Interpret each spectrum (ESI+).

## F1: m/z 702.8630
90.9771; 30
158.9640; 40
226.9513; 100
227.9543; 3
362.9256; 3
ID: Not annotated. RT = 1.0 min

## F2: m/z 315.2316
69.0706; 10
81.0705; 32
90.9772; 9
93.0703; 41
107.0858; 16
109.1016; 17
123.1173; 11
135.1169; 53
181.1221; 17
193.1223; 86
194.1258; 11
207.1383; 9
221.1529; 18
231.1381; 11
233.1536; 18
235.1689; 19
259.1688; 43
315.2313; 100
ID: Likely formula C21H30O2 ([M+H]+, ion C21H31O2+). (p = 0.95). RT = 1.0 min.
Assigned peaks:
  69.0706 C5H9+
  81.0705 C6H9+
  93.0703 C7H9+
  107.0858 C8H11+
  109.1016 C8H13+
  123.1173 C9H15+
  135.1169 C10H15+
  181.1221 C11H17O2+
  193.1223 C12H17O2+
  207.1383 C13H19O2+
  221.1529 C14H21O2+ loss of C7H10
  231.1381 C15H19O2+ loss of C6H12
  233.1536 C15H21O2+ loss of C6H10
  235.1689 C15H23O2+ loss of C6H8
  259.1688 C17H23O2+ loss of C4H8
  315.2313 C21H31O2+ (precursor)
Chance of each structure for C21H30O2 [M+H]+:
  delta9-Tetrahydrocannabinol, CCCCCc1cc(O)c2c(c1)OC(C)(C)C1CCC(C)=CC21: 0.21
  Cannabidiol, C=C(C)C1CCC(C)=CC1c1c(O)cc(CCCCC)cc1O: 0.19
  Isotetrahydrocannabinol, C=C(C)C1CCC2(C)CC1c1c(O)cc(CCCCC)cc1O2: 0.04
  C=C(C)C1CCC=C(C)C1c1c(O)cc(CCCCC)cc1O: 0.04
  CC=CC1CCC(C)=CC1c1c(O)cc(CCCCC)cc1O: 0.04
  something else: 0.48

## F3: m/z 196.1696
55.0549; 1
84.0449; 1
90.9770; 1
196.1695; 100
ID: Likely formula C12H21NO ([M+H]+, ion C12H22NO+). (p = 0.90). RT = 1.0 min.
Assigned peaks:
  55.0549 C4H7+
  84.0449 C4H6NO+
  196.1695 C12H22NO+ (precursor)

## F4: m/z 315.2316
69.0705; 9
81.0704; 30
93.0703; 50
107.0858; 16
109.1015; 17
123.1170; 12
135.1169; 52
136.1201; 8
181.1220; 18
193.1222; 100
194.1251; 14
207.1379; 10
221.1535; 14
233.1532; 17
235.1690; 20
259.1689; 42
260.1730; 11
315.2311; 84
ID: Likely formula C21H30O2 ([M+H]+, ion C21H31O2+). (p = 0.95). RT = 1.0 min.
Assigned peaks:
  69.0705 C5H9+
  81.0704 C6H9+
  93.0703 C7H9+
  107.0858 C8H11+
  109.1015 C8H13+
  123.1170 C9H15+
  135.1169 C10H15+
  181.1220 C11H17O2+
  193.1222 C12H17O2+
  207.1379 C13H19O2+
  221.1535 C14H21O2+ loss of C7H10
  233.1532 C15H21O2+ loss of C6H10
  235.1690 C15H23O2+ loss of C6H8
  259.1689 C17H23O2+ loss of C4H8
  315.2311 C21H31O2+ (precursor)
Chance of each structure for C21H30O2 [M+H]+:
  delta9-Tetrahydrocannabinol, CCCCCc1cc(O)c2c(c1)OC(C)(C)C1CCC(C)=CC21: 0.21
  Cannabidiol, C=C(C)C1CCC(C)=CC1c1c(O)cc(CCCCC)cc1O: 0.19
  Isotetrahydrocannabinol, C=C(C)C1CCC2(C)CC1c1c(O)cc(CCCCC)cc1O2: 0.04
  C=C(C)C1CCC=C(C)C1c1c(O)cc(CCCCC)cc1O: 0.04
  CC=CC1CCC(C)=CC1c1c(O)cc(CCCCC)cc1O: 0.04
  something else: 0.48

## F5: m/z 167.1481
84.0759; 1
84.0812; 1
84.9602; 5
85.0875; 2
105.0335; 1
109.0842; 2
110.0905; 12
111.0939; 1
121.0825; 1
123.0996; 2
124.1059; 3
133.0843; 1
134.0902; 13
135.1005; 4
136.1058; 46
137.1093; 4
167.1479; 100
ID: Unknown. RT = 1.0 min

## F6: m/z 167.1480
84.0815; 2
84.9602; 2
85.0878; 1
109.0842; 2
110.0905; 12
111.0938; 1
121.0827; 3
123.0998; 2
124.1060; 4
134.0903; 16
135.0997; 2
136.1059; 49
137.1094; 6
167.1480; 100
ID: No annotation. RT = 1.0 min

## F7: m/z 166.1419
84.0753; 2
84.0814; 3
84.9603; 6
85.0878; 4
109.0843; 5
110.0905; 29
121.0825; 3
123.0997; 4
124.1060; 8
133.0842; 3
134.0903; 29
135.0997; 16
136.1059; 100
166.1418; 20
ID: Unknown. RT = 1.1 min

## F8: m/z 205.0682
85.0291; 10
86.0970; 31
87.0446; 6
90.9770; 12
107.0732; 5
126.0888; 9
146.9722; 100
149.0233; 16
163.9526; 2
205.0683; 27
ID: Not annotated. RT = 1.1 min

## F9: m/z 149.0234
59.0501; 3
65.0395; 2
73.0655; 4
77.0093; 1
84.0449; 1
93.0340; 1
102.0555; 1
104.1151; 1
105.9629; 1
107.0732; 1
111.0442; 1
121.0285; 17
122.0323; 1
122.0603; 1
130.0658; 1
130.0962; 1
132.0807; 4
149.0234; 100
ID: Composition C8H5O3+; not identified further. (p = 1.00). RT = 1.1 min.
Assigned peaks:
  65.0395 C5H5+ loss of C3O3
  93.0340 C6H5O+ loss of C2O2
  121.0285 C7H5O2+ loss of CO
  149.0234 C8H5O3+ (precursor)

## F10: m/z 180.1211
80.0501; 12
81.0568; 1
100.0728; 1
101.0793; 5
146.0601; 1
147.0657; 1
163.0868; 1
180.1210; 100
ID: No annotation. RT = 1.1 min

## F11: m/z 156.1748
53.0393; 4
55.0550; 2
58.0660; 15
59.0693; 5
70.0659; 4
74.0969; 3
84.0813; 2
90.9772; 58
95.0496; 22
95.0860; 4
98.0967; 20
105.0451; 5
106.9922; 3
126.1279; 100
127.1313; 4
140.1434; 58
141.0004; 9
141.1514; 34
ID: Composition C10H22N+; not identified further. (p = 0.98). RT = 1.1 min.
Assigned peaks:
  58.0660 C3H8N+ loss of C7H14
  70.0659 C4H8N+ loss of C6H14
  98.0967 C6H12N+ loss of C4H10
  126.1279 C8H16N+ loss of C2H6
  140.1434 C9H18N+ loss of CH4

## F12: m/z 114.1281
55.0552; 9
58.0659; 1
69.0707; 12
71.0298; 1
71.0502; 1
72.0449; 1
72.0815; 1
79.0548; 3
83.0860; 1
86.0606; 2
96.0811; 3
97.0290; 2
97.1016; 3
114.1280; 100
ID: Composition C7H16N+; not identified further. (p = 1.00). RT = 1.1 min.
Assigned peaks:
  55.0552 C4H7+ loss of C3H9N
  58.0659 C3H8N+ loss of C4H8
  69.0707 C5H9+ loss of C2H7N
  72.0815 C4H10N+ loss of C3H6
  83.0860 C6H11+ loss of CH5N
  97.1016 C7H13+ loss of NH3
  114.1280 C7H16N+ (precursor)

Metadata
Study organism: Water
Preparation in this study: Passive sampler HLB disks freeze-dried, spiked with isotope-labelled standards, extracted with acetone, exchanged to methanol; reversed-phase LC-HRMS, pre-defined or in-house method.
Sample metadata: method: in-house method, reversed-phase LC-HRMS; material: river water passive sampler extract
Tags: Network
